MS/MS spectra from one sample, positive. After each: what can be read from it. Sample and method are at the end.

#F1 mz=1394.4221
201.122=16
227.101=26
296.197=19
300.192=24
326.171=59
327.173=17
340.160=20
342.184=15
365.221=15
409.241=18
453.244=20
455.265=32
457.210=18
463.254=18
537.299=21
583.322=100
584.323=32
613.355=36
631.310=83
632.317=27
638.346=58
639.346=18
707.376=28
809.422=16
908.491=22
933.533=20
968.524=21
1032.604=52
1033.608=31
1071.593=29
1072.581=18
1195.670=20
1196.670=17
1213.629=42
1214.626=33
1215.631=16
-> No annotation. Elutes at 5.6 min.

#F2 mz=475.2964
251.046=100 [C12H12O4P+]
252.049=19
307.109=100 [C16H20O4P+ (loss of C12H24)]
308.113=23
363.173=92 [C20H28O4P+ (loss of C8H16)]
364.176=27
419.234=8 [C24H36O4P+ (loss of C4H8)]
420.238=5
-> Likely formula C28H43O4P ([M+H]+, ion C28H44O4P+). Likely class: Organic phosphoric acids and derivatives. Confidence 0.90. Elutes at 8.3 min.
Candidates for C28H43O4P [M+H]+, with the chance of each: bis(2,4-ditert-butylphenyl) hydrogen phosphate, CC(C)(C)c1ccc(OP(=O)(O)Oc2ccc(C(C)(C)C)cc2C(C)(C)C)c(C(C)(C)C)c1 (0.30); bis(2,6-ditert-butylphenyl) hydrogen phosphate, CC(C)(C)c1cccc(C(C)(C)C)c1OP(=O)(O)Oc1c(C(C)(C)C)cccc1C(C)(C)C (0.07); CC(C)(C)CC(C)(C)c1ccc(OP(=O)(O)Oc2ccc(C(C)(C)CC(C)(C)C)cc2)cc1 (0.04); bis(3,5-ditert-butylphenyl) hydrogen phosphate, CC(C)(C)c1cc(OP(=O)(O)Oc2cc(C(C)(C)C)cc(C(C)(C)C)c2)cc(C(C)(C)C)c1 (0.03); something else (0.56)

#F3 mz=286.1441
110.071=5
115.055=16 [C9H7+ (loss of C8H13NO3)]
135.044=33 [C8H7O2+ (loss of C9H13NO)]
136.045=4
143.048=22 [C10H7O+ (loss of C7H13NO2)]
151.099=4
159.044=5 [C10H7O2+ (loss of C7H13NO)]
171.044=18 [C11H7O2+ (loss of C6H13NO)]
173.059=10 [C11H9O2+ (piece *C=CC=Cc1ccc2c(c1)OCO2)]
201.055=100 [C12H9O3+ (piece *C(=O)C=CC=Cc1ccc2c(c1)OCO2)]
202.053=4
286.144=16 [C17H20NO3+ (precursor)]
-> Level 2: Piperine | C17H19NO3 | [M+H]+ | O=C(C=CC=Cc1ccc2c(c1)OCO2)N1CCCCC1. Class: Alkaloids and derivatives. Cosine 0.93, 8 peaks. Elutes at 6.0 min.

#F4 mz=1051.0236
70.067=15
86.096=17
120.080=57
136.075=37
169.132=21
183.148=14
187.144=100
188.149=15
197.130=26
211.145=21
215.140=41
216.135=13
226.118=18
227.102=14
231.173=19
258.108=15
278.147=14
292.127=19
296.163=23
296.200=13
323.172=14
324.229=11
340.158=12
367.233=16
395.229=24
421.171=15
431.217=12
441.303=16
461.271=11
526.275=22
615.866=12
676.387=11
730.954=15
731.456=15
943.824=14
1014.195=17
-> Unassigned. Elutes at 5.6 min.

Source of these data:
Source given for the study: food metagenome
Instrument: maXis
Extract: ethanol-water
Material: food
Method: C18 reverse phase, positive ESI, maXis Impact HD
Dataset: GFOP - Food - Plate1-26;28
Repository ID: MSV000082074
